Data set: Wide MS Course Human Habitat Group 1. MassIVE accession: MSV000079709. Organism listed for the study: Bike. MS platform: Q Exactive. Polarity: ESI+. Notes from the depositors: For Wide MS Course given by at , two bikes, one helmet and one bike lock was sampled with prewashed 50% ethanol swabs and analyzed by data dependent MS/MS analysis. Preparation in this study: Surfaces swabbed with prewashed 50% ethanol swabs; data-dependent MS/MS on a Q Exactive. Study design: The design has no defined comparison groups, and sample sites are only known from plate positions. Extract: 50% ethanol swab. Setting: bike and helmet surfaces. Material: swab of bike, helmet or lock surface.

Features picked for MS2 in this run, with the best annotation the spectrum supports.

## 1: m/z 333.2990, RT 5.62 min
85.1017 31 C6H13+
86.1049 2
89.0602 100
90.0635 6
91.0547 2
95.0861 2
99.1171 2
107.0706 6 C4H11O3+
133.0859 20
151.0964 50 C6H15O4+
152.0996 4
165.1272 4
Assignment: Ion formula C19H41O4+; adduct and structure open.

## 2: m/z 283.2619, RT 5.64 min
81.0704 80 C6H9+
83.0861 100 C6H11+
85.1017 50 C6H13+
93.0703 44 C7H9+
95.0859 92 C7H11+
97.0652 40 C6H9O+
97.1016 88 C7H13+
107.0858 52 C8H11+
109.1014 59 C8H13+
111.0807 34 C7H11O+
111.1171 38 C8H15+
121.1013 78
123.1169 36 C9H15+
135.1168 89 C10H15+
139.1116 33 C9H15O+
149.1324 70 C11H17+
163.1479 45
200.2007 98
201.2040 30
219.2105 42 C16H27+ (loss of C2H8O2)
247.2418 51 C18H31+ (loss of 2 H2O)
283.2612 35 C18H35O2+ (precursor)
Assignment: Ion formula C18H35O2+; adduct and structure open.

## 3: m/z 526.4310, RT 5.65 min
83.0861 2
85.1017 16 C6H13+
87.0446 4
89.0602 100
90.0635 5
97.1017 4
99.1173 2
111.1172 2
117.0912 4
133.0860 64
134.0893 5
177.1120 18
183.2110 3
221.1381 3
239.1489 3
271.2630 4
283.1748 3
315.2894 3
327.2010 15 C14H31O8+
328.2052 3
509.4044 10 C27H57O8+ (loss of NH3)
510.4078 3
Assignment: Likely formula C27H56O8 ([M+NH4]+, ion C27H60NO8+). Class: Organooxygen compounds.
Possible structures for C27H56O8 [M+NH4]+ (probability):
CCCCCCCCCCCCCOCCOCCOCCOCCOCCOCCOCCO (0.19)
CCCCCCCCCCCC(C)OCCOCCOCCOCCOCCOCCOCCO (in silico) (0.10)
something else (0.71)

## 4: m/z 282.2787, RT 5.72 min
81.0704 28 C6H9+
83.0861 47 C6H11+
85.1017 12 C6H13+
93.0703 14 C7H9+
95.0859 35 C7H11+
97.0651 15 C6H9O+
97.1015 46 C7H13+
100.0760 14 C5H10NO+
107.0858 17 C8H11+
109.1014 21 C8H13+
111.0807 15 C7H11O+
111.1170 23 C8H15+
114.0915 16 C6H12NO+
121.1013 25
123.1169 12 C9H15+
125.0962 11 C8H13O+
135.1168 30 C10H15+
149.1324 23 C11H17+
163.1479 14
247.2417 31 C18H31+ (loss of H2O + NH3)
265.2522 25 C18H33O+ (loss of NH3)
282.2787 100 C18H36NO+ (precursor)
Assignment: Ion formula C18H36NO+; adduct and structure open.

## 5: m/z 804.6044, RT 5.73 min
83.0861 3
85.1017 16 C6H13+
87.0445 13 C4H7O2+
89.0602 100 C4H9O2+
90.0635 4
97.1016 5 C7H13+
111.1170 3
117.0912 11 C6H13O2+
131.0703 4
133.0859 52 C6H13O3+
134.0892 3
175.0964 2
177.1120 17 C8H17O4+
221.1374 2
285.2785 4 C18H37O2+
329.3036 2
447.3467 3
804.6130 2 C40H86NO14+ (precursor)
Assignment: Likely formula C40H82O14 ([M+NH4]+, ion C40H86NO14+).
Possible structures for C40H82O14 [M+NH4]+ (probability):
CCCCCCCCCCCCCCOCCOCCOCCOCCOCCOCCOCCOCCOCCOCCOCCOCCOCCO (0.49)
something else (0.51)

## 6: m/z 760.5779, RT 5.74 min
83.0861 4 C6H11+
85.1017 16 C6H13+
87.0445 12 C4H7O2+
89.0602 100 C4H9O2+
90.0634 4
97.1015 5 C7H13+
99.1171 2
111.1170 3
117.0911 10 C6H13O2+
131.0703 3
133.0859 58 C6H13O3+
134.0891 4
175.0965 3
177.1119 19 C8H17O4+
221.1378 3
285.2786 5 C18H37O2+
329.3046 3
447.3474 3
743.5513 3
760.5828 3 C38H82NO13+ (precursor)
Assignment: Likely formula C38H78O13 ([M+NH4]+, ion C38H82NO13+). Class: Organooxygen compounds.
Possible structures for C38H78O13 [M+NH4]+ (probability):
CCCCCCCCCCCCCCOCCOCCOCCOCCOCCOCCOCCOCCOCCOCCOCCOCCO (0.30)
something else (0.70)

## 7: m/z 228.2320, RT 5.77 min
81.0705 4 C6H9+
83.0860 10 C6H11+
84.0813 13 C5H10N+
95.0859 4 C7H11+
97.1015 8 C7H13+
98.0968 2 C6H12N+
100.1134 2
109.1015 3 C8H13+
110.0728 1
111.1180 1
119.9763 1
147.0682 5
147.0803 1
148.0882 2
149.0836 1
161.0841 1
163.9668 1
187.0981 3
188.0940 2
188.1070 6
210.2217 3 C14H28N+ (loss of H2O)
228.2319 100 C14H30NO+ (precursor)
Assignment: Likely formula C14H29NO ([M+H]+, ion C14H30NO+).
Possible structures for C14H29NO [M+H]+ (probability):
N-tetradecylidenehydroxylamine, CCCCCCCCCCCCCC=NO (0.19)
something else (0.81)

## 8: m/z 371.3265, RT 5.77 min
106.0865 4 C4H12NO2+
282.2787 100 C18H36NO+ (loss of C3H7NO2)
283.2821 26
310.3099 13 C20H40NO+ (loss of CH3NO2)
311.3155 3
Assignment: Ion formula C21H43N2O3+; adduct and structure open.

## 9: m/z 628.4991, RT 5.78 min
81.0704 2
83.0861 4 C6H11+
85.1017 17 C6H13+
87.0446 7 C4H7O2+
89.0602 100 C4H9O2+
90.0635 4
95.0860 3
97.1016 6 C7H13+
111.1171 3 C8H15+
117.0912 9 C6H13O2+
131.0706 3 C6H11O3+
133.0859 59 C6H13O3+
134.0893 4
177.1120 19 C8H17O4+
221.1380 4 C10H21O5+
285.2787 5 C18H37O2+
329.3051 3 C20H41O3+
415.2530 4 C18H39O10+
447.3470 4
611.4738 6 C32H67O10+ (loss of NH3)
612.4785 3
628.4938 2 C32H70NO10+ (precursor)
Assignment: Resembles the [M+NH4]+ spectrum of Polidocanol (CCCCCCCCCCCCOCCOCCOCCOCCOCCOCCOCCOCCOCCO, m/z 600.4681); the precursor differs by +C2H4. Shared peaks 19, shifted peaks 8. Likely C32H66O10, observed as [M+NH4]+. Reads as C2H4 more (chain two carbons longer, or two methyls). The formula is firmer than the structure.

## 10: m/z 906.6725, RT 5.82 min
81.0711 2
83.0861 5 C6H11+
85.1017 15 C6H13+
87.0446 16 C4H7O2+
89.0602 100 C4H9O2+
90.0635 4
95.0867 3
97.1016 6 C7H13+
111.1171 4 C8H15+
117.0912 12 C6H13O2+
131.0705 4 C6H11O3+
133.0859 53 C6H13O3+
134.0895 3
161.1175 3
175.0985 3
177.1120 17 C8H17O4+
221.1373 3
255.2313 6 C16H31O2+
256.2349 3
299.2946 3
447.3470 4
906.6803 3 C45H96NO16+ (precursor)
Assignment: Likely formula C45H92O16 ([M+NH4]+, ion C45H96NO16+).
Possible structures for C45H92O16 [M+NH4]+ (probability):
CCCCCCCCCCCCCCCOCCOCCOCCOCCOCCOCCOCCOCCOCCOCCOCCOCCOCCOCCOCCO (0.22)
something else (0.78)

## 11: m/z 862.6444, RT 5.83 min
81.0705 2
83.0860 5 C6H11+
85.1017 17 C6H13+
87.0445 17 C4H7O2+
89.0602 100 C4H9O2+
90.0635 4
97.1015 6 C7H13+
111.1172 3
117.0912 12 C6H13O2+
131.0704 4 C6H11O3+
133.0859 56 C6H13O3+
134.0892 4
161.1172 3
175.0968 3
177.1120 18 C8H17O4+
221.1376 2
255.2317 9 C16H31O2+
256.2350 7
299.2939 4
343.3205 2
447.3472 4
862.6562 2 C43H92NO15+ (precursor)
Assignment: Likely formula C43H88O15 ([M+NH4]+, ion C43H92NO15+).
Possible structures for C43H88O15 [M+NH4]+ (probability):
CCCCCCCCCCCCCCCOCCOCCOCCOCCOCCOCCOCCOCCOCCOCCOCCOCCOCCOCCO (0.30)
something else (0.70)

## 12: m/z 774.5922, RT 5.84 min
83.0861 4 C6H11+
85.1017 17 C6H13+
87.0446 10 C4H7O2+
89.0602 100 C4H9O2+
90.0634 4
97.1016 6 C7H13+
111.1172 3
117.0912 10 C6H13O2+
131.0703 3
133.0860 54 C6H13O3+
134.0892 4
175.0966 2
177.1120 18 C8H17O4+
221.1378 3
255.2315 22 C16H31O2+
256.2350 16
257.2377 4
299.2938 4 C19H39O2+
343.3207 3
447.3467 3
757.5675 2
774.5962 4 C39H84NO13+ (precursor)
Assignment: Likely formula C39H80O13 ([M+NH4]+, ion C39H84NO13+).
Possible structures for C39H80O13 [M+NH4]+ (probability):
CCCCCCCCCCCCCCCOCCOCCOCCOCCOCCOCCOCCOCCOCCOCCOCCOCCO (0.49)
something else (0.51)
